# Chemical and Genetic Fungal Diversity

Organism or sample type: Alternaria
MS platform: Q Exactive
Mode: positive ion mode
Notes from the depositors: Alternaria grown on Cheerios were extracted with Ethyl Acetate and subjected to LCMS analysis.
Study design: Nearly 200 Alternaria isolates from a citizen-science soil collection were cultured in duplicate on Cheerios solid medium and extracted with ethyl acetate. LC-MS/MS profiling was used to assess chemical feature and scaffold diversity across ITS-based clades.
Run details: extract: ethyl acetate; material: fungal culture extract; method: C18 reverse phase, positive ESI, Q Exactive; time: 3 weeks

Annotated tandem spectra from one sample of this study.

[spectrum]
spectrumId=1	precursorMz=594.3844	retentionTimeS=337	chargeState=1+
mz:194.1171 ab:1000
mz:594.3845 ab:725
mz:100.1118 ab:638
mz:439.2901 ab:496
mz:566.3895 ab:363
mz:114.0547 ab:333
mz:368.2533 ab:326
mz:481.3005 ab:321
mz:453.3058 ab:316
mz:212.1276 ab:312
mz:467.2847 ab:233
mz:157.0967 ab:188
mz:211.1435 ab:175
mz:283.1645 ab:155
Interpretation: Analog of destruxin B2 (CC(C)CC1OC(=O)CCNC(=O)C(C)N(C)C(=O)C(C(C)C)N(C)C(=O)C(C(C)C)NC(=O)C2CCCN2C1=O); mass difference +14.0157, +CH2. That gives C30H51N5O7 ([M+H]+). Treat the relationship as a lead only.
Annotated peaks: 100.1118: C6H14N+; 114.0547: C5H8NO2+; 157.0967: C7H13N2O2+; 194.1171: C11H16NO2+; 211.1435: C11H19N2O2+; 212.1276: C11H18NO3+; 283.1645: C14H23N2O4+; 368.2533: C19H34N3O4+; 439.2901: C22H39N4O5+; 453.3058: C23H41N4O5+; 467.2847: C23H39N4O6+; 481.3005: C24H41N4O6+; 594.3845: C30H52N5O7+ (precursor)

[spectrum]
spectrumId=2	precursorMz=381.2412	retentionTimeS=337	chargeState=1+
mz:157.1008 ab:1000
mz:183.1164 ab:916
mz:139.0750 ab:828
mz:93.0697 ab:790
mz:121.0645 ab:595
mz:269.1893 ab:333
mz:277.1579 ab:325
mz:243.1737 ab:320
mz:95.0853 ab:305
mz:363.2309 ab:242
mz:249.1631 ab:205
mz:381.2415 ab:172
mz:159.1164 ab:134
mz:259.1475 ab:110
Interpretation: Ion formula C25H33O3+; adduct and structure open. (p = 0.99).
Annotated peaks: 93.0697: C7H9+; 95.0853: C7H11+; 121.0645: C8H9O+; 139.0750: C8H11O2+; 157.1008: C12H13+; 159.1164: C12H15+; 183.1164: C14H15+; 243.1737: C17H23O+; 249.1631: C19H21+; 269.1893: C19H25O+; 277.1579: C20H21O+; 363.2309: C25H31O2+ (loss of H2O); 381.2415: C25H33O3+ (precursor)

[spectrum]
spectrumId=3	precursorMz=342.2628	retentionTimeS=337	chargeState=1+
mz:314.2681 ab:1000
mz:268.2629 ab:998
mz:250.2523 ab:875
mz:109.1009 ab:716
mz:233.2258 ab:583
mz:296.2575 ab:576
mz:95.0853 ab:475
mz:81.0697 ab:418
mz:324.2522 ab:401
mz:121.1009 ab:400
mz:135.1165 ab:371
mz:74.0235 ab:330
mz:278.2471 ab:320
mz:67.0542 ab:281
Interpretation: Ion formula C19H36NO4+; adduct and structure open. (p = 0.99).
Annotated peaks: 67.0542: C5H7+; 74.0235: C2H4NO2+; 81.0697: C6H9+; 95.0853: C7H11+; 109.1009: C8H13+; 135.1165: C10H15+; 233.2258: C17H29+; 250.2523: C17H32N+ (loss of C2H4O4); 268.2629: C17H34NO+ (loss of C2H2O3); 278.2471: C18H32NO+ (loss of CH2O2 + H2O); 296.2575: C18H34NO2+ (loss of CH2O2); 314.2681: C18H36NO3+ (loss of CO); 324.2522: C19H34NO3+ (loss of H2O)

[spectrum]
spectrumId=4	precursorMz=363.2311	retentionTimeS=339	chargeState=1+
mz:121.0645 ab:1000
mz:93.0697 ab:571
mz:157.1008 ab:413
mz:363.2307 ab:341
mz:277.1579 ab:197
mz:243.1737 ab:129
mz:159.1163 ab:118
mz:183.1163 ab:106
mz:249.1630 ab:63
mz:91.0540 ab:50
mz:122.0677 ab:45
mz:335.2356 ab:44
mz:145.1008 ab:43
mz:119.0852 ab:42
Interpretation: Best ion formula, uncertain: C25H31O2+. (p = 0.52) May be an in-source fragment of 2.
Annotated peaks: 91.0540: C7H7+; 93.0697: C7H9+; 119.0852: C9H11+; 121.0645: C8H9O+; 145.1008: C11H13+; 157.1008: C12H13+; 159.1163: C12H15+; 183.1163: C14H15+; 243.1737: C17H23O+; 249.1630: C19H21+; 277.1579: C20H21O+ (loss of C5H10O); 335.2356: C24H31O+ (loss of CO); 363.2307: C25H31O2+ (precursor)

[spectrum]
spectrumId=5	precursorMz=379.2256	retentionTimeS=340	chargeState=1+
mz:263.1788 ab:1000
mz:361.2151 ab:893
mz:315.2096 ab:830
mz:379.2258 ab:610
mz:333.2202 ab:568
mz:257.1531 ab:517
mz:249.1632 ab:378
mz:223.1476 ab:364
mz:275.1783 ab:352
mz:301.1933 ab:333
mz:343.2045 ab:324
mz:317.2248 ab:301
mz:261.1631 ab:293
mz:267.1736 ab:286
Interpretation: Ion formula C25H31O3+; adduct and structure open. (p = 0.99).
Annotated peaks: 223.1476: C17H19+; 249.1632: C19H21+; 257.1531: C17H21O2+; 261.1631: C20H21+; 263.1788: C20H23+; 267.1736: C19H23O+; 275.1783: C21H23+; 315.2096: C24H27+ (loss of CH2O2 + H2O); 317.2248: C24H29+ (loss of CH2O3); 333.2202: C24H29O+ (loss of CH2O2); 343.2045: C25H27O+ (loss of 2 H2O); 361.2151: C25H29O2+ (loss of H2O); 379.2258: C25H31O3+ (precursor)

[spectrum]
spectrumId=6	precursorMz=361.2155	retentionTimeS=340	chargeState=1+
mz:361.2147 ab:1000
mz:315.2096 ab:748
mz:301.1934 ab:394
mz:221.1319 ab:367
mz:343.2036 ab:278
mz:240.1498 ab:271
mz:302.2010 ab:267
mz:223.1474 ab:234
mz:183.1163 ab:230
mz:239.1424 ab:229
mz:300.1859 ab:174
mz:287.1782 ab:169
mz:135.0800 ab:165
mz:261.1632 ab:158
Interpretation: Best ion formula, uncertain: C25H29O2+. (p = 0.78) Co-elutes with 5, which gives this ion as a fragment: possibly formed in the source.
Annotated peaks: 135.0800: C9H11O+; 183.1163: C14H15+; 221.1319: C17H17+; 223.1474: C17H19+; 239.1424: C17H19O+; 240.1498: C17H20O+•; 261.1632: C20H21+; 287.1782: C22H23+ (loss of C3H6O2); 300.1859: C23H24+•; 301.1934: C23H25+ (loss of C2H4O2); 315.2096: C24H27+ (loss of CH2O2); 361.2147: C25H29O2+ (precursor)

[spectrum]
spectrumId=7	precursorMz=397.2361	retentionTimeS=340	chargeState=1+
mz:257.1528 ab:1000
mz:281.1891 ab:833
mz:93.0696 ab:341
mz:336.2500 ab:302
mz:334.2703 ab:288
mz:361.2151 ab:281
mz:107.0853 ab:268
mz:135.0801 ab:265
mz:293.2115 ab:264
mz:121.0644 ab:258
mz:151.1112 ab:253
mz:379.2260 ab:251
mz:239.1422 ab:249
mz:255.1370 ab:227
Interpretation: Ion formula C25H33O4+; adduct and structure open. (p = 1.00).
Annotated peaks: 93.0696: C7H9+; 107.0853: C8H11+; 121.0644: C8H9O+; 135.0801: C9H11O+; 151.1112: C10H15O+; 239.1422: C17H19O+; 255.1370: C17H19O2+; 257.1528: C17H21O2+; 281.1891: C20H25O+; 361.2151: C25H29O2+ (loss of 2 H2O); 379.2260: C25H31O3+ (loss of H2O)

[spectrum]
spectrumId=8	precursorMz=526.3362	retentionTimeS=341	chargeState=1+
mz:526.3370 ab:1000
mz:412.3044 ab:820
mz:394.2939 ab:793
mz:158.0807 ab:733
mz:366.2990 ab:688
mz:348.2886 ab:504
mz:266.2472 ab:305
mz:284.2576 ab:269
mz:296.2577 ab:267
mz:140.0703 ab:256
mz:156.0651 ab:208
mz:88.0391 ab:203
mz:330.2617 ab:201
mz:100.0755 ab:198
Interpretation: Best ion formula, uncertain: C28H48NO8+. (p = 0.87).
Annotated peaks: 88.0391: C3H6NO2+; 100.0755: C5H10NO+; 140.0703: C7H10NO2+; 156.0651: C7H10NO3+; 158.0807: C7H12NO3+; 266.2472: C17H32NO+; 284.2576: C17H34NO2+; 296.2577: C18H34NO2+; 348.2886: C22H38NO2+; 366.2990: C22H40NO3+; 394.2939: C23H40NO4+; 412.3044: C23H42NO5+; 526.3370: C28H48NO8+ (precursor)

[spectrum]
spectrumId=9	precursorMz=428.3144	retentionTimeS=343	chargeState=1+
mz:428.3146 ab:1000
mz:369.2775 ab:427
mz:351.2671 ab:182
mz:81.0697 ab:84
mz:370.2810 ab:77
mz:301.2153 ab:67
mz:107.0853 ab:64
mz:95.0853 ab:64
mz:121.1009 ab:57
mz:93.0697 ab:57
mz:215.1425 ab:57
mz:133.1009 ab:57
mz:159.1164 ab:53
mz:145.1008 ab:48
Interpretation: Ion formula C27H42NO3+; adduct and structure open. (p = 0.93).
Annotated peaks: 81.0697: C6H9+; 93.0697: C7H9+; 95.0853: C7H11+; 107.0853: C8H11+; 133.1009: C10H13+; 145.1008: C11H13+; 159.1164: C12H15+; 215.1425: C15H19O+; 301.2153: C20H29O2+; 351.2671: C25H35O+ (loss of C2H7NO2); 369.2775: C25H37O2+ (loss of C2H5NO); 428.3146: C27H42NO3+ (precursor)

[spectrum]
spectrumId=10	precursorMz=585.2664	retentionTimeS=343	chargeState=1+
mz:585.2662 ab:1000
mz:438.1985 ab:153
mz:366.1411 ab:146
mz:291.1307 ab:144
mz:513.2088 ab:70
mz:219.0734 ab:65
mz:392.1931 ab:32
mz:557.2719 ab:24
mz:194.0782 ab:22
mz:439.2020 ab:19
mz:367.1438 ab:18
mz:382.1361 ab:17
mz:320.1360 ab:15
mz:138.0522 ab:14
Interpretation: C31H38N4NaO6+; most likely C31H38N4O6 as [M+Na]+. No structure assigned. (p = 0.98).
Annotated peaks: 138.0522: C5H9NNaO2+; 194.0782: C8H13NNaO3+; 219.0734: C9H12N2NaO3+; 291.1307: C13H20N2NaO4+; 320.1360: C17H19N3NaO2+; 366.1411: C18H21N3NaO4+; 382.1361: C18H21N3NaO5+; 392.1931: C21H27N3NaO3+; 438.1985: C22H29N3NaO5+; 513.2088: C27H30N4NaO5+ (loss of C4H8O); 557.2719: C30H38N4NaO5+ (loss of CO); 585.2662: C31H38N4NaO6+ (precursor)

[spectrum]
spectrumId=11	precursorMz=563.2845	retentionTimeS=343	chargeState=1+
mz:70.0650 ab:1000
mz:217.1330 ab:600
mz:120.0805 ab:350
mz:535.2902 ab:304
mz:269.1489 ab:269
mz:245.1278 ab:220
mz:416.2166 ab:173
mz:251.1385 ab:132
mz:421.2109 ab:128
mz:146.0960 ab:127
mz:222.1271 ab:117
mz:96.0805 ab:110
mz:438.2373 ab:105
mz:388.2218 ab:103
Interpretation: C31H39N4O6+; most likely C31H38N4O6 as [M+H]+. No structure assigned. Class: Peptidomimetics. (p = 1.00).
Candidates for C31H38N4O6 [M+H]+, with the chance of each: CC1NC(=O)C(C(C)C)OC(=O)C(Cc2ccccc2)NC(=O)C(Cc2ccccc2)NC(=O)C2CCCN2C1=O (in silico), p=21%; COC(=O)CCCCC1NC(=O)C2CCCN2C(=O)C(Cc2ccccc2)NC(=O)C(Cc2ccccc2)NC1=O, p=3%; something else, p=76%
Annotated peaks: 70.0650: C4H8N+; 96.0805: C6H10N+; 120.0805: C8H10N+; 146.0960: C10H12N+; 217.1330: C13H17N2O+; 222.1271: C16H16N+; 245.1278: C14H17N2O2+; 251.1385: C13H19N2O3+; 269.1489: C13H21N2O4+; 388.2218: C21H30N3O4+; 416.2166: C22H30N3O5+; 421.2109: C25H29N2O4+; 438.2373: C25H32N3O4+; 535.2902: C30H39N4O5+ (loss of CO)

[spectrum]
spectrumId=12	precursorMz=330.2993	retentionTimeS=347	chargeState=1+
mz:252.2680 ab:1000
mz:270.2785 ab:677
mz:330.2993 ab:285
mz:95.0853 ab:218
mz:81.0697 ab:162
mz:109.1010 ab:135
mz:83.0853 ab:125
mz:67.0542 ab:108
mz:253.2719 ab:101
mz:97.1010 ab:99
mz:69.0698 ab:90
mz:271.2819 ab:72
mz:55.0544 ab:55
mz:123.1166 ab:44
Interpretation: C19H40NO3+; most likely C19H39NO3 as [M+H]+. No structure assigned. (p = 0.96).
Annotated peaks: 55.0544: C4H7+; 67.0542: C5H7+; 69.0698: C5H9+; 81.0697: C6H9+; 83.0853: C6H11+; 95.0853: C7H11+; 97.1010: C7H13+; 109.1010: C8H13+; 123.1166: C9H15+; 252.2680: C17H34N+ (loss of C2H6O3); 270.2785: C17H36NO+ (loss of C2H4O2); 330.2993: C19H40NO3+ (precursor)

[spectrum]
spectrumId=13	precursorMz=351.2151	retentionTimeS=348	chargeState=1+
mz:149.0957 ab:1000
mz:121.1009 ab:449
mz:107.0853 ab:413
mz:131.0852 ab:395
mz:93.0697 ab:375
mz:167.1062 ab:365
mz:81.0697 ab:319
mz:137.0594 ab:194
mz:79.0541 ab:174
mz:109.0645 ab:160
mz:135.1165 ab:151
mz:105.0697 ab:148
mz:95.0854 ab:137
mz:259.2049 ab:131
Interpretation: Ion formula C20H31O5+; adduct and structure open. (p = 0.97).
Annotated peaks: 79.0541: C6H7+; 81.0697: C6H9+; 93.0697: C7H9+; 95.0854: C7H11+; 105.0697: C8H9+; 107.0853: C8H11+; 109.0645: C7H9O+; 131.0852: C10H11+; 135.1165: C10H15+; 137.0594: C8H9O2+; 149.0957: C10H13O+; 167.1062: C10H15O2+; 259.2049: C18H27O+ (loss of C2H4O4)

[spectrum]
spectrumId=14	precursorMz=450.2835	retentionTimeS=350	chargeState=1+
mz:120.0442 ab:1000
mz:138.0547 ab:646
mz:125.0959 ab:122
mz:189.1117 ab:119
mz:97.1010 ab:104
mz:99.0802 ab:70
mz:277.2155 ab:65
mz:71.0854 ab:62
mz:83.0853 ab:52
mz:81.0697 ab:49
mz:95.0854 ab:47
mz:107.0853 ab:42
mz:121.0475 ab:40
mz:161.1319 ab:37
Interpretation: C25H40NO6+; most likely C25H39NO6 as [M+H]+. No structure assigned. (p = 0.95).
Annotated peaks: 71.0854: C5H11+; 81.0697: C6H9+; 83.0853: C6H11+; 95.0854: C7H11+; 97.1010: C7H13+; 99.0802: C6H11O+; 107.0853: C8H11+; 120.0442: C7H6NO+; 125.0959: C8H13O+; 138.0547: C7H8NO2+; 189.1117: C9H17O4+; 277.2155: C18H29O2+

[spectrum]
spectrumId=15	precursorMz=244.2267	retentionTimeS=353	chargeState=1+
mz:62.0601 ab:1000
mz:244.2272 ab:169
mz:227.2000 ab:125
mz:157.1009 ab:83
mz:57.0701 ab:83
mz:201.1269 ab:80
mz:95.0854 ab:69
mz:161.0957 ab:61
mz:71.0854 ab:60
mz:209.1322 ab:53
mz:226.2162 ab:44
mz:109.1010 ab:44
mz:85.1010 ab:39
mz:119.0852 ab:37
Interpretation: Lipid: NAE 12:0 (C14H29NO2, [M+H]+). Branching and the place of the chain on the backbone are not determined.
Annotated peaks: 57.0701: C4H9+; 62.0601: C2H8NO+; 71.0854: C5H11+; 95.0854: C7H11+; 109.1010: C8H13+; 226.2162: C14H28NO+ (loss of H2O); 227.2000: C14H27O2+ (loss of NH3); 244.2272: C14H30NO2+ (precursor)

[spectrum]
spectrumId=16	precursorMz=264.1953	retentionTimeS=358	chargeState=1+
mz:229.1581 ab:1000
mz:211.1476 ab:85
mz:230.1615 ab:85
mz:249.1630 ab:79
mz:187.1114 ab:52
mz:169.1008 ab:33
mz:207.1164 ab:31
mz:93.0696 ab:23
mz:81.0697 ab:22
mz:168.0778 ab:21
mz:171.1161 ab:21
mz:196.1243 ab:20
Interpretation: C16H26NO2+; most likely C16H22O2 as [M+NH4]+. No structure assigned. (p = 0.97).
Annotated peaks: 187.1114: C13H15O+ (loss of C3H11NO); 211.1476: C16H19+ (loss of 2 H2O + NH3); 229.1581: C16H21O+ (loss of H2O + NH3)

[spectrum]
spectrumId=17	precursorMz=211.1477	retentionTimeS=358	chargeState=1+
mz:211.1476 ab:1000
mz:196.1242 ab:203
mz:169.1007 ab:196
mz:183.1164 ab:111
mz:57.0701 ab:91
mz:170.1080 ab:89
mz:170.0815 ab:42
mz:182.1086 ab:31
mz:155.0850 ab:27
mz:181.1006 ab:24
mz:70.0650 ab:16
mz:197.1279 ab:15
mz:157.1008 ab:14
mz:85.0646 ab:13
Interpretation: Ion formula C16H19+; adduct and structure open. (p = 1.00).
Annotated peaks: 57.0701: C4H9+; 155.0850: C12H11+ (loss of C4H8); 157.1008: C12H13+ (loss of C4H6); 169.1007: C13H13+ (loss of C3H6); 170.1080: C13H14+•; 181.1006: C14H13+ (loss of C2H6); 182.1086: C14H14+•; 183.1164: C14H15+ (loss of C2H4); 196.1242: C15H16+•; 211.1476: C16H19+ (precursor)

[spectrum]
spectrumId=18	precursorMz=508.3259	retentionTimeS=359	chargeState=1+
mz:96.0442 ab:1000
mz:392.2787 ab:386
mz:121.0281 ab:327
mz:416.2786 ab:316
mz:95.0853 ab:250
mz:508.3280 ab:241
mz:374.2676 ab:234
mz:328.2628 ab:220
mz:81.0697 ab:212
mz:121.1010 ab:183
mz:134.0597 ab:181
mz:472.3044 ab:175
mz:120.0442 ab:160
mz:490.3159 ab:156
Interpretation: Ion formula C28H46NO7+; adduct and structure open. (p = 0.95).
Annotated peaks: 81.0697: C6H9+; 95.0853: C7H11+; 96.0442: C5H6NO+; 120.0442: C7H6NO+; 121.0281: C7H5O2+; 134.0597: C8H8NO+; 328.2628: C22H34NO+; 374.2676: C23H36NO3+; 392.2787: C23H38NO4+; 416.2786: C25H38NO4+ (loss of C3H8O3); 472.3044: C28H42NO5+ (loss of 2 H2O); 490.3159: C28H44NO6+ (loss of H2O); 508.3280: C28H46NO7+ (precursor)

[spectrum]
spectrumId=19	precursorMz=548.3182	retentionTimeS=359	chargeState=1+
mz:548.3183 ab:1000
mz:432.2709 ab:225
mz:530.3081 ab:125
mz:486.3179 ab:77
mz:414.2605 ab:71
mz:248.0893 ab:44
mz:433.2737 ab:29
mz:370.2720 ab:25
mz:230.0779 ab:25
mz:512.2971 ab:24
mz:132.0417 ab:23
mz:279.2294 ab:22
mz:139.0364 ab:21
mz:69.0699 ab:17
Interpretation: C28H47NNaO8+; most likely C28H47NO8 as [M+Na]+. No structure assigned. (p = 0.99).
Annotated peaks: 69.0699: C5H9+; 132.0417: C6H7NNaO+; 139.0364: C5H8NaO3+; 230.0779: C11H13NNaO3+; 248.0893: C11H15NNaO4+; 279.2294: C16H32NaO2+; 414.2605: C23H37NNaO4+; 432.2709: C23H39NNaO5+; 486.3179: C27H45NNaO5+ (loss of CH2O3); 530.3081: C28H45NNaO7+ (loss of H2O); 548.3183: C28H47NNaO8+ (precursor)

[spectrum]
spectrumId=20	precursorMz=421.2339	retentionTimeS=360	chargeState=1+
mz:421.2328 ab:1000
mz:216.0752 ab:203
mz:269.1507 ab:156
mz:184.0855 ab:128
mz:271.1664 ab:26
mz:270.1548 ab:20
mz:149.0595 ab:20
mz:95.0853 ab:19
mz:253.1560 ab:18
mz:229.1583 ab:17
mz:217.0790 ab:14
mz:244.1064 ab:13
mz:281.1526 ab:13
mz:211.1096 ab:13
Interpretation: C25H34NaO4+; most likely C25H34O4 as [M+Na]+. No structure assigned. (p = 0.98).
Annotated peaks: 95.0853: C7H11+; 149.0595: C9H9O2+; 184.0855: C11H13NaO+•; 211.1096: C13H16NaO+; 216.0752: C11H13NaO3+•; 229.1583: C16H21O+; 253.1560: C16H22NaO+; 269.1507: C16H22NaO2+; 271.1664: C16H24NaO2+; 281.1526: C19H21O2+; 421.2328: C25H34NaO4+ (precursor)

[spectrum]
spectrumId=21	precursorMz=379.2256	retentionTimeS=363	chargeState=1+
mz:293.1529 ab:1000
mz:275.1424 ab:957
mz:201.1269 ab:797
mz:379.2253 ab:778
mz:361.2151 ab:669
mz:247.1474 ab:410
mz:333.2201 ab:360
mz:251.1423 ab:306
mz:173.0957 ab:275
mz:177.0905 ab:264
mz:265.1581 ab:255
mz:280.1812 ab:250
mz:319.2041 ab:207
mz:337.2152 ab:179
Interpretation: Ion formula C25H31O3+; adduct and structure open. (p = 1.00).
Annotated peaks: 173.0957: C12H13O+; 177.0905: C11H13O2+; 201.1269: C14H17O+; 247.1474: C19H19+; 251.1423: C18H19O+; 265.1581: C19H21O+; 275.1424: C20H19O+; 280.1812: C20H24O+•; 293.1529: C20H21O2+ (loss of C5H10O); 319.2041: C23H27O+ (loss of C2H4O2); 333.2201: C24H29O+ (loss of CH2O2); 337.2152: C23H29O2+ (loss of C2H2O); 361.2151: C25H29O2+ (loss of H2O); 379.2253: C25H31O3+ (precursor)

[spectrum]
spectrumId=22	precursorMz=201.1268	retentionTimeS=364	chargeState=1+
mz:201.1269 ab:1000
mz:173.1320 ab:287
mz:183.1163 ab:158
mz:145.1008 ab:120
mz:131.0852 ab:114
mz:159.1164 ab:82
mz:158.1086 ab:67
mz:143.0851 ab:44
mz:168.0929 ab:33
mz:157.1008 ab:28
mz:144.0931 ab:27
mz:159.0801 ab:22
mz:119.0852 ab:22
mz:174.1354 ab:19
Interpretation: Ion formula C14H17O+; adduct and structure open. (p = 1.00) May be an in-source fragment of 21.
Annotated peaks: 119.0852: C9H11+ (loss of C5H6O); 131.0852: C10H11+ (loss of C4H6O); 143.0851: C11H11+ (loss of C3H6O); 145.1008: C11H13+ (loss of C3H4O); 157.1008: C12H13+ (loss of C2H4O); 158.1086: C12H14+•; 159.0801: C11H11O+ (loss of C3H6); 159.1164: C12H15+ (loss of C2H2O); 168.0929: C13H12+•; 173.1320: C13H17+ (loss of CO); 183.1163: C14H15+ (loss of H2O); 201.1269: C14H17O+ (precursor)

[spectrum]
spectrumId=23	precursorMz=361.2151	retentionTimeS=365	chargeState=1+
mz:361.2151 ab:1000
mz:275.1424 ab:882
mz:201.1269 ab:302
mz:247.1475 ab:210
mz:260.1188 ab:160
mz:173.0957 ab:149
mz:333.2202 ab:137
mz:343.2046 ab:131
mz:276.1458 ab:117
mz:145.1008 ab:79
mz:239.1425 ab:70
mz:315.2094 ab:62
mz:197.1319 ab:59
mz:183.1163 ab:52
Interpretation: Ion formula C25H29O2+; adduct and structure open. (p = 0.96).
Annotated peaks: 145.1008: C11H13+; 173.0957: C12H13O+; 183.1163: C14H15+; 197.1319: C15H17+; 201.1269: C14H17O+; 239.1425: C17H19O+; 247.1475: C19H19+; 260.1188: C19H16O+•; 275.1424: C20H19O+ (loss of C5H10O); 315.2094: C24H27+ (loss of CH2O2); 333.2202: C24H29O+ (loss of CO); 343.2046: C25H27O+ (loss of H2O); 361.2151: C25H29O2+ (precursor)

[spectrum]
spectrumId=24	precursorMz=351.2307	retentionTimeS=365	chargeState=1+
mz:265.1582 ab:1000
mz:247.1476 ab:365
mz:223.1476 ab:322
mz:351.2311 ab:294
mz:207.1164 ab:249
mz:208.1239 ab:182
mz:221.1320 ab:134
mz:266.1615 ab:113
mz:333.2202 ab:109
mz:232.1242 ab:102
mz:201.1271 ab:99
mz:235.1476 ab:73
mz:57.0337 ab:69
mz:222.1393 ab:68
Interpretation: Ion formula C24H31O2+; adduct and structure open. (p = 0.99).
Annotated peaks: 57.0337: C3H5O+; 201.1271: C14H17O+; 207.1164: C16H15+; 208.1239: C16H16+•; 221.1320: C17H17+; 223.1476: C17H19+; 232.1242: C18H16+•; 235.1476: C18H19+; 247.1476: C19H19+; 265.1582: C19H21O+ (loss of C5H10O); 333.2202: C24H29O+ (loss of H2O); 351.2311: C24H31O2+ (precursor)

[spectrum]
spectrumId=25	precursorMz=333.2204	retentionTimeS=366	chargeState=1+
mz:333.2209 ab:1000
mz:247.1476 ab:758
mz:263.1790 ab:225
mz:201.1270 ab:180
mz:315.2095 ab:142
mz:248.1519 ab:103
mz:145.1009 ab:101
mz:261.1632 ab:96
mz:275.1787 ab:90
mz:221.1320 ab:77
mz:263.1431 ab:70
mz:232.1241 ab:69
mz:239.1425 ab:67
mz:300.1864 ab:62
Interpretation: Best ion formula, uncertain: C24H29O+. (p = 0.63) Possibly an in-source product of 21.
Annotated peaks: 145.1009: C11H13+; 201.1270: C14H17O+; 221.1320: C17H17+; 239.1425: C17H19O+ (loss of C7H10); 247.1476: C19H19+ (loss of C5H10O); 261.1632: C20H21+ (loss of C4H8O); 263.1431: C19H19O+ (loss of C5H10); 263.1790: C20H23+ (loss of C4H6O); 275.1787: C21H23+ (loss of C3H6O); 315.2095: C24H27+ (loss of H2O); 333.2209: C24H29O+ (precursor)

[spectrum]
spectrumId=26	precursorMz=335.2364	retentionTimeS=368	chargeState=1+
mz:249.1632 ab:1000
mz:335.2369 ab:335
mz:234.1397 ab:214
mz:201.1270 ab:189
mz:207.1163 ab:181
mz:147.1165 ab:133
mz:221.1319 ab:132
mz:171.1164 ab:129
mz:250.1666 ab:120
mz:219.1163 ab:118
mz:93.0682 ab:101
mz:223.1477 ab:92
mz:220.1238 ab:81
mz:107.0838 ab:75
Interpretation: Best ion formula, uncertain: C24H31O+. (p = 0.63).
Annotated peaks: 147.1165: C11H15+; 171.1164: C13H15+; 201.1270: C14H17O+; 207.1163: C16H15+; 219.1163: C17H15+; 221.1319: C17H17+; 223.1477: C17H19+; 234.1397: C18H18+•; 249.1632: C19H21+ (loss of C5H10O); 335.2369: C24H31O+ (precursor)

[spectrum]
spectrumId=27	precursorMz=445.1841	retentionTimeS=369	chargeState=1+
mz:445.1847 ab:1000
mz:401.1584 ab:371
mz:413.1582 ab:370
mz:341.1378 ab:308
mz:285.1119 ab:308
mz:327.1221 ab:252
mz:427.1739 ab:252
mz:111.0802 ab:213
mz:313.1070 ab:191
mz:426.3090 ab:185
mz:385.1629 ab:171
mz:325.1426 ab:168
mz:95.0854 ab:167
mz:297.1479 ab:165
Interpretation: Ion formula C24H29O8+; adduct and structure open. (p = 1.00).
Annotated peaks: 95.0854: C7H11+; 111.0802: C7H11O+; 285.1119: C17H17O4+; 297.1479: C19H21O3+; 313.1070: C18H17O5+; 325.1426: C20H21O4+; 327.1221: C19H19O5+; 341.1378: C20H21O5+; 385.1629: C22H25O6+ (loss of C2H4O2); 401.1584: C22H25O7+ (loss of C2H4O); 413.1582: C23H25O7+ (loss of CH4O); 427.1739: C24H27O7+ (loss of H2O); 445.1847: C24H29O8+ (precursor)

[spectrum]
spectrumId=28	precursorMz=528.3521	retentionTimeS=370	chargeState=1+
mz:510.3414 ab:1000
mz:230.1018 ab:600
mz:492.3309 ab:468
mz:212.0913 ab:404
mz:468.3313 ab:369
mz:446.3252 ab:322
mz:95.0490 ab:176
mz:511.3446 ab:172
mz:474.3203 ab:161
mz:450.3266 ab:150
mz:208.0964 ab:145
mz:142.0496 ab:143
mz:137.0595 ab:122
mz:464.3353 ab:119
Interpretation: Ion formula C28H50NO8+; adduct and structure open. (p = 0.99).
Annotated peaks: 95.0490: C6H7O+; 137.0595: C8H9O2+; 142.0496: C6H8NO3+; 208.0964: C11H14NO3+; 212.0913: C10H14NO4+; 230.1018: C10H16NO5+; 446.3252: C27H44NO4+ (loss of CH6O4); 464.3353: C27H46NO5+ (loss of CH2O2 + H2O); 468.3313: C26H46NO6+ (loss of C2H4O2); 474.3203: C28H44NO5+ (loss of 3 H2O); 492.3309: C28H46NO6+ (loss of 2 H2O); 510.3414: C28H48NO7+ (loss of H2O)

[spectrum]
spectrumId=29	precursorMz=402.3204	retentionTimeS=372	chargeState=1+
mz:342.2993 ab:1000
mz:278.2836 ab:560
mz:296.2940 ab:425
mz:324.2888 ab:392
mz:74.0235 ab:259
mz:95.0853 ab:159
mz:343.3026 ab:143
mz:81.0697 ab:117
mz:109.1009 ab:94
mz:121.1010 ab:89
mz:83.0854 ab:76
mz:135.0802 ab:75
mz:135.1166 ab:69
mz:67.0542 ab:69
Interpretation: C22H44NO5+; most likely C22H43NO5 as [M+H]+. No structure assigned. Class: Carboxylic acids and derivatives. (p = 0.98).
Annotated peaks: 67.0542: C5H7+; 74.0235: C2H4NO2+; 81.0697: C6H9+; 83.0854: C6H11+; 95.0853: C7H11+; 109.1009: C8H13+; 135.0802: C9H11O+; 135.1166: C10H15+; 278.2836: C19H36N+; 296.2940: C19H38NO+; 324.2888: C20H38NO2+ (loss of C2H6O3); 342.2993: C20H40NO3+ (loss of C2H4O2)

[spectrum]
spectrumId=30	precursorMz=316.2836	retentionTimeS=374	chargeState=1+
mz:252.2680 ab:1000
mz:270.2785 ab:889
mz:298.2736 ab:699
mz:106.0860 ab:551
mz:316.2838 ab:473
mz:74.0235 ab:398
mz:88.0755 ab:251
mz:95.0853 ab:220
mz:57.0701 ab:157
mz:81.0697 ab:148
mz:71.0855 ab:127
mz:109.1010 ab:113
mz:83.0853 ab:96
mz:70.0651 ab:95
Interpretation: C18H38NO3+; most likely C18H37NO3 as [M+H]+. No structure assigned. (p = 0.95).
Candidates for C18H37NO3 [M+H]+, with the chance of each: 2-amino-3-hydroxyoctadecanoic acid, CCCCCCCCCCCCCCCC(O)C(N)C(=O)O, p=30%; 2-amino-18-hydroxyoctadecanoic acid, NC(CCCCCCCCCCCCCCCCO)C(=O)O, p=11%; 2-amino-12-hydroxyoctadecanoic acid, CCCCCCC(O)CCCCCCCCCC(N)C(=O)O, p=6%; something else, p=53%
Annotated peaks: 57.0701: C4H9+; 70.0651: C4H8N+; 71.0855: C5H11+; 74.0235: C2H4NO2+; 81.0697: C6H9+; 83.0853: C6H11+; 88.0755: C4H10NO+; 95.0853: C7H11+; 106.0860: C4H12NO2+; 109.1010: C8H13+; 252.2680: C17H34N+ (loss of CH2O2 + H2O); 270.2785: C17H36NO+ (loss of CH2O2); 298.2736: C18H36NO2+ (loss of H2O); 316.2838: C18H38NO3+ (precursor)
